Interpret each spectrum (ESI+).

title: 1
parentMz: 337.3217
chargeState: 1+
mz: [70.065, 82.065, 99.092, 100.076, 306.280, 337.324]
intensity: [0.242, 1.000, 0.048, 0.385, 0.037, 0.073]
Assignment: Composition C21H41N2O+; not identified further. RT = 9.5 min.
Assigned peaks: 337.324 = C21H41N2O+ (precursor); 100.076 = C5H10NO+; 99.092 = C5H11N2+; 82.065 = C5H8N+; 70.065 = C4H8N+

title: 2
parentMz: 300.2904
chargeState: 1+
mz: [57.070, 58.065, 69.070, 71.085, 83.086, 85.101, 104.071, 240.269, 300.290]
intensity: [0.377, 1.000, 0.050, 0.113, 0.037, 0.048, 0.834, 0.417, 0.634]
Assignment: Composition C18H38NO2+; not identified further. RT = 9.5 min.
Assigned peaks: 300.290 = C18H38NO2+ (precursor); 240.269 = C16H34N+ (C2H4O2 lost); 104.071 = C4H10NO2+ (C14H28 lost); 85.101 = C6H13+; 71.085 = C5H11+; 69.070 = C5H9+; 58.065 = C3H8N+; 57.070 = C4H9+
Structure candidates, most likely first: 0.06 laurcetium, CCCCCCCCCCCC[N+](C)(C)CC(=O)OCC as [M]+; 0.04 carboxymethyl-dimethyl-tetradecylazanium, CCCCCCCCCCCCCC[N+](C)(C)CC(=O)O as [M+H]+; 0.90 none of these

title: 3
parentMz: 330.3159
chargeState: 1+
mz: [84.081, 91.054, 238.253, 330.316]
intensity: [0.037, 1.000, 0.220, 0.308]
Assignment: Composition C23H40N+; not identified further. RT = 9.5 min.
Assigned peaks: 330.316 = C23H40N+ (precursor); 238.253 = C16H32N+ (C7H8 lost); 91.054 = C7H7+

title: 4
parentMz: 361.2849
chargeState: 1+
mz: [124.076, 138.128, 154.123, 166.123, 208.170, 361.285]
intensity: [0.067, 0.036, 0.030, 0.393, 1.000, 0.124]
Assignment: C22H37N2O2+; most likely C22H36N2O2 as [M+H]+. No structure assigned. RT = 9.5 min.
Assigned peaks: 361.285 = C22H37N2O2+ (precursor); 208.170 = C13H22NO+ (C9H15NO lost); 166.123 = C10H16NO+ (C12H21NO lost); 124.076 = C7H10NO+

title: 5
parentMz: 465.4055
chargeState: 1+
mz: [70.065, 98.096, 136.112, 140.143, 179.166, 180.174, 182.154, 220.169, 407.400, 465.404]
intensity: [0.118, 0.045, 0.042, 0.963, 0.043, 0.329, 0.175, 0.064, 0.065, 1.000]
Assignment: Composition C28H53N2O3+; not identified further. RT = 9.6 min.
Assigned peaks: 465.404 = C28H53N2O3+ (precursor); 407.400 = C26H51N2O+ (C2H2O2 lost); 220.169 = C14H22NO+; 182.154 = C11H20NO+; 180.174 = C12H22N+; 140.143 = C9H18N+; 136.112 = C9H14N+; 98.096 = C6H12N+; 70.065 = C4H8N+

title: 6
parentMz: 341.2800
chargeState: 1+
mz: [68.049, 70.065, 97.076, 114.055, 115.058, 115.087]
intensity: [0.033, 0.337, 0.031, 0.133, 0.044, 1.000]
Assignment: Composition C19H37N2O3+; not identified further. RT = 9.6 min.
Assigned peaks: 115.087 = C5H11N2O+; 114.055 = C5H8NO2+; 70.065 = C4H8N+
Structure candidates for C19H38N2O4 [M+H-H2O]+, most likely first: 0.30 3-hydroxytetradecanoyl ornithine, CCCCCCCCCCCC(O)CC(=O)NC(CCCN)C(=O)O; 0.70 none of these

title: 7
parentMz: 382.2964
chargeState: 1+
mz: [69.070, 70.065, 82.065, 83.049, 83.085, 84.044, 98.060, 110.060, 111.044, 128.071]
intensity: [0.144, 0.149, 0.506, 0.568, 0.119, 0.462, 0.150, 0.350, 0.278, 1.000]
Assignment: Ion formula probably C22H40NO4+. RT = 9.5 min.
Assigned peaks: 128.071 = C6H10NO2+; 111.044 = C6H7O2+; 110.060 = C6H8NO+; 98.060 = C5H8NO+; 84.044 = C4H6NO+; 83.085 = C6H11+; 83.049 = C5H7O+; 82.065 = C5H8N+; 70.065 = C4H8N+; 69.070 = C5H9+

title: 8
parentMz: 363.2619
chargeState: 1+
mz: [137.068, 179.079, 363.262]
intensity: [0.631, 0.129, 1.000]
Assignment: Composition C19H36N2NaO3+; not identified further. Likely class: Carboxylic acids and derivatives. This ion alone may not settle the call. RT = 9.6 min.
Assigned peaks: 363.262 = C19H36N2NaO3+ (precursor); 179.079 = C7H12N2NaO2+ (C12H24O lost); 137.068 = C5H10N2NaO+

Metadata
Sample origin: Burkholderia
Acquired on: Orbitrap ID-X
Medium: M20
Method: Orbitrap ID-X LC-MS/MS
Extract: butanol
Title: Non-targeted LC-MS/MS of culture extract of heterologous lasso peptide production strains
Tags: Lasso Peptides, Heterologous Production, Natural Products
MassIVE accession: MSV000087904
